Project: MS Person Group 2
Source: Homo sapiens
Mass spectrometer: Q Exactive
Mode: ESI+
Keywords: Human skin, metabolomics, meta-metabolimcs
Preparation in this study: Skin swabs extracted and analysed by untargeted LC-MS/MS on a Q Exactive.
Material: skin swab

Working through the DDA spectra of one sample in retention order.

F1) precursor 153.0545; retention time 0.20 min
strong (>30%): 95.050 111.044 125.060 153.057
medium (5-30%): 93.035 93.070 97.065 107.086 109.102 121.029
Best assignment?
Ion formula C8H9O3+; adduct and structure open.
Peak assignments: 153.057: C8H9O3+ precursor | 125.060: C7H9O2+ (CO lost) | 121.029: C7H5O2+ (CH4O lost) | 111.044: C6H7O2+ (C2H2O lost) | 97.065: C6H9O+ (C2O2 lost) | 95.050: C6H7O+ (C2H2O2 lost)

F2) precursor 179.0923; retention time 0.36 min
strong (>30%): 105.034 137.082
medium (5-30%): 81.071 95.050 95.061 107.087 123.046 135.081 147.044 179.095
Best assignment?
Ion formula C8H11N4O+; adduct and structure open. Another ion of the same compound would help confirm this.
Peak assignments: 179.095: C8H11N4O+ precursor | 147.044: C7H5N3O+• | 137.082: C6H9N4+ (C2H2O lost) | 95.061: C5H7N2+ (C3H4N2O lost) | 95.050: C6H7O+ (C2H4N4 lost)

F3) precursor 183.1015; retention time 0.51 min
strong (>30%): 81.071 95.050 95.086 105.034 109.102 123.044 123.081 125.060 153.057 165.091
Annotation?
Ion C10H15O3+, likely [M+H]+ of C10H14O3; structure open.
Peak assignments: 165.091: C10H13O2+ (H2O lost) | 125.060: C7H9O2+ (C3H6O lost) | 123.081: C8H11O+ (C2H4O2 lost) | 123.044: C7H7O2+ (C3H8O lost) | 109.102: C8H13+ (C2H2O3 lost) | 105.034: C7H5O+ (C3H10O2 lost) | 95.086: C7H11+ (C3H4O3 lost) | 95.050: C6H7O+ (C4H8O2 lost) | 81.071: C6H9+

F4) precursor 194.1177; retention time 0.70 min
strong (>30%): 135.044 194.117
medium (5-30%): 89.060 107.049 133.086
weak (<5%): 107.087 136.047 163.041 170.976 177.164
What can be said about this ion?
Ion formula C11H16NO2+; adduct and structure open.
Peak assignments: 194.117: C11H16NO2+ precursor | 135.044: C8H7O2+ (C3H9N lost) | 107.049: C7H7O+ (C4H9NO lost)

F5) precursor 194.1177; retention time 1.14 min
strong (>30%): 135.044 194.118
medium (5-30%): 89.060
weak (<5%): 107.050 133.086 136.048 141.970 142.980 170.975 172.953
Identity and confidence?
Ion formula C11H16NO2+; adduct and structure open.
Peak assignments: 194.118: C11H16NO2+ precursor | 135.044: C8H7O2+ (C3H9N lost) | 107.050: C7H7O+ (C4H9NO lost)

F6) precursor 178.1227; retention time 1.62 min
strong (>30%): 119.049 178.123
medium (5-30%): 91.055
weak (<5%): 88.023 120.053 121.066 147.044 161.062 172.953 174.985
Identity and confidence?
Ion formula C11H16NO+; adduct and structure open.
Peak assignments: 178.123: C11H16NO+ precursor | 119.049: C8H7O+ (C3H9N lost) | 91.055: C7H7+ (C4H9NO lost)

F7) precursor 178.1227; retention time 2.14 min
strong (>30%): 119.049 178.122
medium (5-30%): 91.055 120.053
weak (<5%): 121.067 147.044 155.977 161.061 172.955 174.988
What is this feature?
Ion formula C11H16NO+; adduct and structure open.
Peak assignments: 178.122: C11H16NO+ precursor | 119.049: C8H7O+ (C3H9N lost) | 91.055: C7H7+ (C4H9NO lost)

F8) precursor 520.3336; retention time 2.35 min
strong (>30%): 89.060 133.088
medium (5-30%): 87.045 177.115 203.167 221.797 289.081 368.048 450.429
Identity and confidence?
C22H46O12, seen as [M+NH4]+; assigned to undecaethylene glycol, OCCOCCOCCOCCOCCOCCOCCOCCOCCOCCOCCO. Likely class: Organooxygen compounds.
Possible structures for C22H46O12 [M+NH4]+ (probability): 94% undecaethylene glycol, OCCOCCOCCOCCOCCOCCOCCOCCOCCOCCOCCO | 6% other
Peak assignments: 177.115: C11H15NO+• | 89.060: C4H9O2+ (piece *CCOCCO) | 87.045: C4H7O2+

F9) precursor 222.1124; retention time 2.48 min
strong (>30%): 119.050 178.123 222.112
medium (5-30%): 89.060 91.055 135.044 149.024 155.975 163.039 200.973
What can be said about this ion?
Ion formula C12H16NO3+; adduct and structure open.
Peak assignments: 222.112: C12H16NO3+ precursor | 178.123: C11H16NO+ (CO2 lost) | 163.039: C9H7O3+ (C3H9N lost) | 149.024: C8H5O3+ (C4H11N lost) | 135.044: C8H7O2+ (C4H9NO lost) | 119.050: C8H7O+ | 91.055: C7H7+

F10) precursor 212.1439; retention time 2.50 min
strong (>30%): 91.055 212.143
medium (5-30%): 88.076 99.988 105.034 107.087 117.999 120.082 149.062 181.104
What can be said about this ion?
Ion formula C15H18N+; adduct and structure open. Likely class: Benzene and substituted derivatives.
Peak assignments: 212.143: C15H18N+ precursor | 107.087: C8H11+ | 91.055: C7H7+

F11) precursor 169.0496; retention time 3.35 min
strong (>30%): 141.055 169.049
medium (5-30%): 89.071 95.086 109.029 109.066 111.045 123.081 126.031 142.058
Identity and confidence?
Ion C8H9O4+, likely [M+H]+ of C8H8O4; structure open.
Possible structures for C8H8O4 [M+H]+ (probability): 10% 2,6-Dimethoxyquinone, COC1=CC(=O)C=C(OC)C1=O | 8% (4-hydroxy-3-methoxyphenyl) formate, COc1cc(OC=O)ccc1O | 82% other
Peak assignments: 169.049: C8H9O4+ precursor | 141.055: C7H9O3+ (CO lost) | 126.031: C6H6O3+• | 111.045: C6H7O2+ (C2H2O2 lost) | 109.029: C6H5O2+ (C2H4O2 lost)

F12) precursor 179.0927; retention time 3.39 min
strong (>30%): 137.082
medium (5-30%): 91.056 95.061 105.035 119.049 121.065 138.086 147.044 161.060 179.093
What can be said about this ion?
Ion formula C8H11N4O+; adduct and structure open. Another ion of the same compound would help confirm this.
Peak assignments: 179.093: C8H11N4O+ precursor | 147.044: C7H5N3O+• | 137.082: C6H9N4+ (C2H2O lost) | 95.061: C5H7N2+ (C3H4N2O lost)

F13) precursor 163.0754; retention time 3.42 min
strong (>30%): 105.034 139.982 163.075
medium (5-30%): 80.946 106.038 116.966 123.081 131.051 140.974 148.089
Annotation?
Ion formula C10H11O2+; adduct and structure open.
Possible structures for C10H10O2 [M+H]+ (probability): 10% Benzoylacetone, CC(=O)CC(=O)c1ccccc1 | 6% Allyl benzoate, C=CCOC(=O)c1ccccc1 | 84% other
Peak assignments: 163.075: C10H11O2+ precursor | 105.034: C7H5O+ (C3H6O lost)

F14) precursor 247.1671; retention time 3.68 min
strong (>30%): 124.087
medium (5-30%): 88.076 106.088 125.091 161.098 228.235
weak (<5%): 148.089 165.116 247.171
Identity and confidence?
Ion formula C12H19N6+; adduct and structure open.
Peak assignments: 124.087: C6H10N3+

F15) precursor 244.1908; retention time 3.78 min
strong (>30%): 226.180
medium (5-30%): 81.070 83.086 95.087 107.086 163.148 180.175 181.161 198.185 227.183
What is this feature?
Ion C13H26NO3+, likely [M+H]+ of C13H25NO3; structure open. Likely class: Fatty Acyls.
Possible structures for C13H25NO3 [M+H]+ (probability): 21% 13-amino-13-oxotridecanoic acid, NC(=O)CCCCCCCCCCCC(=O)O (in silico) | 79% other
Peak assignments: 226.180: C13H24NO2+ (H2O lost) | 198.185: C12H24NO+ (CH2O2 lost) | 180.175: C12H22N+ (CH2O2 + H2O lost) | 163.148: C12H19+ (CH7NO3 lost) | 107.086: C8H11+ | 83.086: C6H11+ | 81.070: C6H9+

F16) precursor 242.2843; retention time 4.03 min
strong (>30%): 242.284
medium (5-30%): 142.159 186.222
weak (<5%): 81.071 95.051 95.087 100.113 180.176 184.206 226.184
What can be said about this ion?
C16H36N, seen as [M]+; assigned to Tetrabutylammonium, CCCC[N+](CCCC)(CCCC)CCCC. Likely class: Organonitrogen compounds.
Possible structures for C16H36N [M]+ (probability): 96% Tetrabutylammonium, CCCC[N+](CCCC)(CCCC)CCCC | 4% other
Peak assignments: 242.284: C16H36N+ precursor | 186.222: C12H28N+ (C4H8 lost) | 184.206: C12H26N+ (C4H10 lost) | 142.159: C9H20N+ | 100.113: C6H14N+

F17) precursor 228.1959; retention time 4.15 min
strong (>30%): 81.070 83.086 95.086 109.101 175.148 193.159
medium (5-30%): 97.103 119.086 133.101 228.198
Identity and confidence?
Ion formula C13H26NO2+; adduct and structure open. Likely class: Fatty Acyls.
Peak assignments: 228.198: C13H26NO2+ precursor | 193.159: C13H21O+ (H2O + NH3 lost) | 175.148: C13H19+ (2 H2O + NH3 lost) | 133.101: C10H13+ (C3H13NO2 lost) | 119.086: C9H11+ | 109.101: C8H13+ | 95.086: C7H11+ | 83.086: C6H11+ | 81.070: C6H9+

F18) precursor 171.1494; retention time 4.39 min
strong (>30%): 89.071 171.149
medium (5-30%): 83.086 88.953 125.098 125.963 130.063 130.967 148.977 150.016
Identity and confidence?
Ion C9H19N2O+, likely [M+H]+ of C9H18N2O; structure open.
Possible structures for C9H18N2O [M+H]+ (probability): 13% 1-Cyclohexyl-3-ethylurea, CCNC(=O)NC1CCCCC1 | 87% other
Peak assignments: 171.149: C9H19N2O+ precursor | 89.071: C3H9N2O+ (C6H10 lost) | 83.086: C6H11+ (C3H8N2O lost)

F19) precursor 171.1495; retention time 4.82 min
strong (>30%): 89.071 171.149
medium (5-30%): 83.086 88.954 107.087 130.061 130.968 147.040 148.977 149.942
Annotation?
Ion C9H19N2O+, likely [M+H]+ of C9H18N2O; structure open.
Possible structures for C9H18N2O [M+H]+ (probability): 13% 1-Cyclohexyl-3-ethylurea, CCNC(=O)NC1CCCCC1 | 87% other
Peak assignments: 171.149: C9H19N2O+ precursor | 89.071: C3H9N2O+ (C6H10 lost) | 83.086: C6H11+ (C3H8N2O lost)

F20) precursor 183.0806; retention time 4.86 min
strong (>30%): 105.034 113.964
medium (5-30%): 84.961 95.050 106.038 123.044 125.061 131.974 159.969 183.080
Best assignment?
C13H10O, seen as [M+H]+; assigned to Benzophenone, O=C(c1ccccc1)c1ccccc1. Likely class: Benzene and substituted derivatives.
Possible structures for C13H10O [M+H]+ (probability): 96% Benzophenone, O=C(c1ccccc1)c1ccccc1 | 4% other
Peak assignments: 183.080: C13H11O+ precursor | 105.034: C7H5O+ benzoyl | 95.050: C6H7O+ (C7H4 lost)
